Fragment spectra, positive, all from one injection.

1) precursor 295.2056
**low (up to 5%)** 251.1791 [C19H23+] 239.1427 [C17H19O+] 237.1635 [C18H21+] 235.1480 [C18H19+] 221.1322 [C17H17+] 211.1479 [C16H19+] 209.1325 [C16H17+] 199.1116 [C14H15O+] 183.1168 [C14H15+] 157.1010 [C12H13+] 147.0804 [C10H11O+] 143.0852 [C11H11+] 121.0646 [C8H9O+] 107.0854 [C8H11+]
**mid (5 to 20%)** 277.1948 [C21H25+] 267.2105 [C20H27+] 213.1634 [C16H21+] 201.1635 [C15H21+] 199.1479 [C15H19+] 197.1323 [C15H17+] 195.1167 [C15H15+] 185.1322 [C14H17+] 171.1168 [C13H15+] 159.1167 [C12H15+] 145.1010 [C11H13+] 135.0802 [C9H11O+] 133.1010 131.0854 [C10H11+] 119.0853 [C9H11+] 105.0698 [C8H9+] 95.0854 [C7H11+] 95.0490 [C6H7O+] 93.0699 [C7H9+] 81.0700 [C6H9+] 81.0336 [C5H5O+]
**top (over 50%)** 295.2054 [precursor]
Identity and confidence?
Ion formula C21H27O+; adduct and structure open. Eluted at 434 s.

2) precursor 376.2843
**low (up to 5%)** 306.2059 187.1479 [C14H19+] 161.1324 [C12H17+] 135.1166 133.1010 109.1011 [C8H13+]
**mid (5 to 20%)** 376.2843 [precursor] 261.2211 [C18H29O+] 243.2105 [C18H27+] 191.1428 173.1324 [C13H17+] 163.1480 [C12H19+] 149.1324 [C11H17+] 121.1010 107.0854 [C8H11+] 95.0854 [C7H11+] 93.0699 [C7H9+] 81.0700 [C6H9+]
**high (20 to 50%)** 70.0654 [C4H8N+]
**top (over 50%)** 116.0705 [C5H10NO2+]
Which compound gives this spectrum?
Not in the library, but it fragments like FA 18:3 amide of norvaline offset by -2.0157 = -H2. So [M+H]+ of C23H37NO3. Reads as two fewer hydrogens (one more ring or double bond). The formula is firmer than the structure. Eluted at 434 s.

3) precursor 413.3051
**mid (5 to 20%)** 257.1530 245.1542 [C16H21O2+] 229.1225 215.1429 205.1949 191.1789 [C14H23+] 173.1324 [C13H17+] 171.1167 161.1325 [C12H17+] 159.1167 [C12H15+] 151.1481 [C11H19+] 149.1323 [C11H17+] 145.1010 [C11H13+] 137.1323 [C10H17+] 69.0702
**high (20 to 50%)** 367.2996 [C26H39O+] 243.1376 231.1380 217.1224 [C14H17O2+] 203.1794 [C15H23+] 189.1637 [C14H21+] 163.1481 [C12H19+] 147.1168 [C11H15+] 135.1167 133.1012 123.1166 121.1011 119.0854 [C9H11+] 107.0854 [C8H11+] 83.0856 [C6H11+] 81.0700 [C6H9+]
**top (over 50%)** 413.3055 [precursor] 395.2941 [C27H39O2+] 177.1637 [C13H21+] 109.1012 [C8H13+] 95.0855 [C7H11+]
Which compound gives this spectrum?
Level 3: related to the [M+H]+ ion of Betulonic acid, C=C(C)C1CCC2(C(=O)O)CCC3(C)C(CCC4C5(C)CCC(=O)C(C)(C)C5CCC43C)C12, with -C3H6 (-42.0470 Da). That gives C27H40O3 ([M+H]+). The formula is firmer than the structure. Eluted at 435 s.

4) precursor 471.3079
**low (up to 5%)** 397.2737 [C26H37O3+] 241.1222 [C16H17O2+] 231.1378 [C15H19O2+] 191.0698 [C11H11O3+] 177.1636 [C13H21+] 163.0753 [C10H11O2+] 159.1167 [C12H15+] 147.1166 [C11H15+] 133.1008 93.0698 [C7H9+] 69.0701 [C5H9+]
**mid (5 to 20%)** 429.2994 [C27H41O4+] 411.2878 [C25H40NaO3+] 369.2783 [C25H37O2+] 351.2679 [C25H35O+] 341.2836 [C24H37O+] 205.1950 [C15H25+] 191.1790 [C14H23+] 175.0751 [C11H11O2+] 171.1168 [C13H15+] 163.1478 [C12H19+] 157.1011 [C12H13+] 151.1481 [C11H19+] 149.1323 [C11H17+] 137.1322 [C10H17+] 135.1165 135.0804 [C9H11O+] 123.1167 121.1010 119.0855 [C9H11+] 109.1011 [C8H13+] 107.0854 [C8H11+] 83.0856 [C6H11+] 81.0700 [C6H9+]
**high (20 to 50%)** 95.0855 [C7H11+]
**top (over 50%)** 471.3091 [precursor]
What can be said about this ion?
Ion formula C27H44NaO5+; adduct and structure open. This ion alone may not settle the call. Eluted at 435 s.

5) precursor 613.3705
**low (up to 5%)** 463.8938 423.9343 369.3141 [C26H41O+] 192.7943 183.0631 [C7H12NaO4+] 123.1168 121.1007 95.0853 [C7H11+]
**mid (5 to 20%)** 435.2866 [C27H40NaO3+] 391.2969 [C26H40NaO+] 173.1323 [C13H17+] 163.1116 [C11H15O+] 109.1008 [C8H13+] 83.0104 [C2H4NaO2+]
**top (over 50%)** 613.3701 [precursor] 553.3494 [C32H50NaO6+] 509.3595 [C31H50NaO4+] 141.0521 [C5H10NaO3+]
What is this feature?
Ion C34H54NaO8+, likely [M+Na]+ of C34H54O8; structure open. Eluted at 435 s.

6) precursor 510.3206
**low (up to 5%)** 312.1596 [C19H22NO3+] 286.1435 284.1276 272.1278 [C16H18NO3+] 258.1125 198.0911 186.0912 [C12H12NO+] 184.0748 [C12H10NO+] 180.0651 166.0864 [C9H12NO2+] 147.1164 135.1165 133.1011 123.1164 107.0852 [C8H11+] 83.0857
**mid (5 to 20%)** 404.2940 [C28H38NO+] 300.1592 [C18H22NO3+] 298.1434 [C18H20NO3+] 276.1233 [C15H18NO4+] 246.1121 [C14H16NO3+] 234.1121 [C13H16NO3+] 232.0967 [C13H14NO3+] 230.1176 [C14H16NO2+] 230.0817 [C13H12NO3+] 205.1942 [C15H25+] 188.1069 [C12H14NO+] 177.1636 [C13H21+] 159.0805 [C11H11O+] 121.1009 109.1012 [C8H13+] 95.0855 [C7H11+] 81.0699 [C6H9+]
**high (20 to 50%)** 510.3192 [precursor] 216.1018 [C13H14NO2+]
**top (over 50%)** 450.2994 [C29H40NO3+]
What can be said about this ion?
Ion formula C31H44NO5+; adduct and structure open. Eluted at 439 s.

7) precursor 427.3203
**high (20 to 50%)** 269.1896 215.1431 205.1953 199.1482 [C15H19+] 197.1320 191.1791 189.1635 [C14H21+] 189.1272 185.1324 [C14H17+] 177.1637 [C13H21+] 173.1323 [C13H17+] 171.1165 [C13H15+] 163.1482 [C12H19+] 161.1324 [C12H17+] 159.1167 [C12H15+] 157.1010 149.1324 [C11H17+] 147.1166 [C11H15+] 145.1010 [C11H13+] 137.1322 [C10H17+] 135.1165 133.1010 131.0854 [C10H11+] 121.1010 119.0854 [C9H11+] 105.0697 [C8H9+] 97.1012 93.0698 [C7H9+] 83.0856 [C6H11+] 69.0701 [C5H9+]
**top (over 50%)** 367.3003 [C26H39O+] 123.1167 109.1011 [C8H13+] 107.0854 [C8H11+] 95.0855 [C7H11+] 81.0699 [C6H9+]
Best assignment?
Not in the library, but it fragments like a known compound (C=C(C)C1CCC2(COC(C)=O)CCC3(C)C(CCC4C5(C)CCC(=O)C(C)(C)C5CCC43C)C12) offset by -56.0626 = -C4H8. Formula C28H42O3, [M+H]+. The formula is firmer than the structure. Eluted at 439 s.

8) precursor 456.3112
**mid (5 to 20%)** 438.2971 410.3049 [C27H40NO2+] 397.3007 257.1532 [C17H21O2+] 248.1284 [C14H18NO3+] 245.1532 [C16H21O2+] 243.1376 [C16H19O2+] 234.1125 [C13H16NO3+] 229.1217 [C15H17O2+] 217.1225 [C14H17O2+] 214.1223 [C14H16NO+] 203.1793 [C15H23+] 203.1065 [C13H15O2+] 191.1790 [C14H23+] 191.1066 [C12H15O2+] 189.1629 [C14H21+] 188.1065 [C12H14NO+] 177.1636 [C13H21+] 163.1483 [C12H19+] 149.1324 [C11H17+] 147.1166 [C11H15+] 137.1322 [C10H17+] 135.1165 133.1008 123.1167 121.1011 119.0856 [C9H11+] 109.1011 [C8H13+] 107.0855 [C8H11+] 83.0856 [C6H11+] 81.0700 [C6H9+] 69.0702 [C5H9+]
**high (20 to 50%)** 381.2790 [C26H37O2+] 95.0854 [C7H11+]
**top (over 50%)** 456.3084 [precursor] 177.0908 [C11H13O2+]
Identity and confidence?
Ion formula C28H42NO4+; adduct and structure open. Eluted at 442 s.

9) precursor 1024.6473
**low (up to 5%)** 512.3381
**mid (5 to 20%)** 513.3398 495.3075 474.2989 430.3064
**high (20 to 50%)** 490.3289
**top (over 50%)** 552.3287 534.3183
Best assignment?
Not annotated. Eluted at 443 s.

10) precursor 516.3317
**mid (5 to 20%)** 498.3499 311.2011 [C21H27O2+] 285.1844 [C19H25O2+] 278.1719 271.1670 257.1531 [C17H21O2+] 245.1531 [C16H21O2+] 243.1383 [C16H19O2+] 231.1372 [C15H19O2+] 217.1218 [C14H17O2+] 203.1064 [C13H15O2+] 191.1791 [C14H23+] 189.0908 [C12H13O2+] 175.0750 [C11H11O2+] 163.1478 [C12H19+] 159.1170 [C12H15+] 149.1326 [C11H17+] 135.1167 121.1009 107.0857 [C8H11+] 83.0856 [C6H11+] 81.0700 [C6H9+] 76.0395 [C2H6NO2+]
**high (20 to 50%)** 456.3095 [C28H42NO4+] 399.2899 [C26H39O3+] 395.2946 [C27H39O2+] 381.2787 [C26H37O2+] 219.2107 [C16H27+] 205.1947 [C15H25+] 177.0906 [C11H13O2+] 151.1482 [C11H19+] 137.1324 [C10H17+] 123.1172 109.1010 [C8H13+] 95.0855 [C7H11+]
**top (over 50%)** 413.3048 [C27H41O3+]
Best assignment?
Ion formula C30H46NO6+; adduct and structure open. Eluted at 443 s.

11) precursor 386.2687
**low (up to 5%)** 153.1272 [C10H17O+] 135.1166 123.1166 119.0854 [C9H11+] 105.0698 [C8H9+] 97.1011 93.0699 [C7H9+] 71.0494 69.0701 67.0545 [C5H7+] 55.0547
**mid (5 to 20%)** 386.2683 [precursor] 207.1740 [C14H23O+] 189.1635 [C14H21+] 149.1325 [C11H17+] 147.1166 [C11H15+] 133.1010 121.1011 109.1011 [C8H13+] 107.0854 [C8H11+] 95.0854 [C7H11+] 81.0700 [C6H9+]
**top (over 50%)** 180.1017 [C10H14NO2+] 134.0962 [C9H12N+]
Identity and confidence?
Ion formula C24H36NO3+; adduct and structure open. Eluted at 445 s.

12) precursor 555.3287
**mid (5 to 20%)** 435.2867 [C27H40NaO3+] 391.2968 [C26H40NaO+] 83.0103 [C2H4NaO2+]
**top (over 50%)** 555.3284 [precursor] 495.3078 [C29H44NaO5+] 451.3179 [C28H44NaO3+]
Best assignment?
Ion C31H48NaO7+, likely [M+Na]+ of C31H48O7; structure open. Likely class: Steroids and steroid derivatives. Eluted at 447 s.

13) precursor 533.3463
**mid (5 to 20%)** 455.3171 [C29H43O4+] 257.1532 [C17H21O2+] 245.1534 [C16H21O2+] 231.1382 [C15H19O2+] 229.1223 [C15H17O2+] 205.1952 [C15H25+] 191.1790 [C14H23+] 161.0959 [C11H13O+] 159.1171 [C12H15+] 157.1010 [C12H13+] 137.1322 [C10H17+] 133.1012 119.0852 [C9H11+] 107.0854 [C8H11+] 83.0856 [C6H11+]
**high (20 to 50%)** 413.3042 [C27H41O3+] 325.2886 [C24H37+] 243.1379 [C16H19O2+] 217.1223 [C14H17O2+] 215.1429 [C15H19O+] 203.1790 [C15H23+] 173.1324 [C13H17+] 171.1171 [C13H15+] 163.1480 [C12H19+] 151.1479 [C11H19+] 147.1167 [C11H15+] 145.1010 [C11H13+] 123.1168 121.1010 109.1012 [C8H13+] 105.0698 [C8H9+] 81.0700 [C6H9+]
**top (over 50%)** 395.2940 [C27H39O2+] 367.2995 [C26H39O+] 177.1637 [C13H21+] 95.0855 [C7H11+]
Identity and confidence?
Ion C31H49O7+, likely [M+H]+ of C31H48O7; structure open. Eluted at 447 s.

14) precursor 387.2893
**mid (5 to 20%)** 351.2678 293.2261 231.1380 201.1638 [C15H21+] 191.1791 [C14H23+] 175.1478 [C13H19+] 173.1323 [C13H17+] 165.0909 [C10H13O2+] 151.1481 137.1322 [C10H17+] 111.0803 [C7H11O+] 105.0698 [C8H9+] 93.0698 [C7H9+] 83.0856 [C6H11+]
**high (20 to 50%)** 271.2414 217.1948 205.1949 203.1792 [C15H23+] 189.1636 [C14H21+] 163.1480 [C12H19+] 161.1323 [C12H17+] 159.1167 [C12H15+] 149.1323 [C11H17+] 147.1165 [C11H15+] 135.1166 133.1010 123.1167 121.1010 119.0854 [C9H11+] 107.0854 [C8H11+] 81.0700 [C6H9+]
**top (over 50%)** 387.2885 [precursor] 369.2780 177.1637 [C13H21+] 109.1011 [C8H13+] 95.0855 [C7H11+]
Annotation?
Level 3: related to the [M+H-2H2O]+ ion of Obeticholic acid, CCC1C(O)C2C3CCC(C(C)CCC(=O)O)C3(C)CCC2C2(C)CCC(O)CC12, with +O -CH2 (+1.9793 Da). Ion formula C25H39O3+. Treat the relationship as a lead only. Eluted at 449 s.

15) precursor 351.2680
**low (up to 5%)** 253.1584 [C18H21O+] 249.1637 [C19H21+] 241.1588 [C17H21O+] 227.1435 [C16H19O+] 215.1792 [C16H23+] 213.1273 [C15H17O+] 189.1633 [C14H21+] 187.1114 [C13H15O+] 185.0960 [C13H13O+] 173.0958 [C12H13O+] 171.1167 [C13H15+] 157.1009 [C12H13+] 147.1168 [C11H15+] 145.1009 [C11H13+] 143.0854 [C11H11+] 133.1010 131.0855 [C10H11+] 123.1167 121.1011 119.0854 [C9H11+] 109.1011 [C8H13+] 107.0854 [C8H11+] 83.0856 [C6H11+] 55.0547 [C4H7+]
**mid (5 to 20%)** 333.2570 [C25H33+] 267.1743 [C19H23O+] 227.1790 [C17H23+] 201.1636 [C15H21+] 199.1115 [C14H15O+] 189.1272 [C13H17O+] 177.1636 [C13H21+] 175.1116 [C12H15O+] 163.1480 [C12H19+] 95.0855 [C7H11+] 81.0700 [C6H9+]
**top (over 50%)** 351.2679 [precursor]
What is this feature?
Ion formula C25H35O+; adduct and structure open. Eluted at 449 s.

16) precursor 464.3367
**mid (5 to 20%)** 447.3081 351.2680 [C25H35O+] 341.2838 [C24H37O+] 293.2258 271.2416 [C20H31+] 259.1697 [C17H23O2+] 231.1376 [C15H19O2+] 217.1949 [C16H25+] 217.1223 [C14H17O2+] 203.1792 [C15H23+] 191.1789 [C14H23+] 179.1061 [C11H15O2+] 173.1323 [C13H17+] 171.1164 [C13H15+] 165.0908 [C10H13O2+] 163.1479 [C12H19+] 161.1324 [C12H17+] 151.1481 [C11H19+] 149.1323 [C11H17+] 147.1169 [C11H15+] 137.1324 [C10H17+] 135.1166 133.1011 123.1167 121.1011 119.0855 [C9H11+] 109.1011 [C8H13+] 107.0853 [C8H11+] 83.0857 [C6H11+] 81.0699 [C6H9+]
**high (20 to 50%)** 369.2787 [C25H37O2+] 177.1637 [C13H21+] 95.0854 [C7H11+]
**top (over 50%)** 423.2867 387.2892 [C25H39O3+] 205.1949 [C15H25+]
Which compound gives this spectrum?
Ion C27H46NO5+, likely [M+NH4]+ of C27H42O5; structure open. Likely class: Prenol lipids. Eluted at 449 s.

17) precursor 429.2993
**mid (5 to 20%)** 201.1634 [C15H21+] 191.1790 [C14H23+] 187.1480 [C14H19+] 175.1479 [C13H19+] 171.1166 [C13H15+]
**high (20 to 50%)** 411.2827 369.2783 [C25H37O2+] 313.2522 271.2418 [C20H31+] 205.1950 [C15H25+] 203.1794 [C15H23+] 189.1636 [C14H21+] 173.1323 [C13H17+] 163.1480 [C12H19+] 161.1324 [C12H17+] 159.1167 [C12H15+] 151.1483 149.1325 [C11H17+] 147.1166 [C11H15+] 145.1009 [C11H13+] 137.1324 [C10H17+] 135.1166 133.1011 123.1168 121.1011 119.0854 [C9H11+] 107.0854 [C8H11+] 105.0696 [C8H9+] 97.1012 93.0699 [C7H9+] 83.0856 81.0700 [C6H9+] 69.0702 [C5H9+]
**top (over 50%)** 177.1636 [C13H21+] 109.1011 [C8H13+] 95.0855 [C7H11+]
What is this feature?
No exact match. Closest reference: 3-O-acetyl-11-hydroxy-beta-boswellic acid, CC(=O)OC1CCC2(C)C(CCC3(C)C2C(O)C=C2C4C(C)C(C)CCC4(C)CCC23C)C1(C)C(=O)O ([M+H-H2O]+ 497.3625), shifted by -68.0626 (-C5H8). Ion formula C27H41O4+. The link is tentative. Eluted at 453 s.

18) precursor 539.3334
**mid (5 to 20%)** 498.3271 419.2919 [C27H40NaO2+]
**top (over 50%)** 539.3342 [precursor] 479.3128 [C29H44NaO4+]
Annotation?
Ion C31H48NaO6+, likely [M+Na]+ of C31H48O6; structure open. Eluted at 453 s.
Chance of each structure for C31H48O6 [M+Na]+: CC(=O)OC1CC2C3CCC4=CC(=O)CCC4(C)C3CC(OC(C)=O)C2(C)C1C(C)(O)CCCC(C)C (13%) | CC(=O)OC1C=C2C(=O)CC3C(C(OC(C)=O)CC4(C)C(C(C)CCCC(C)(C)O)CCC34)C2(C)CC1 (4%) | none of these (83%)

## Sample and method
Source given for the study: environmental samples
Instrument: Q Exactive
Method: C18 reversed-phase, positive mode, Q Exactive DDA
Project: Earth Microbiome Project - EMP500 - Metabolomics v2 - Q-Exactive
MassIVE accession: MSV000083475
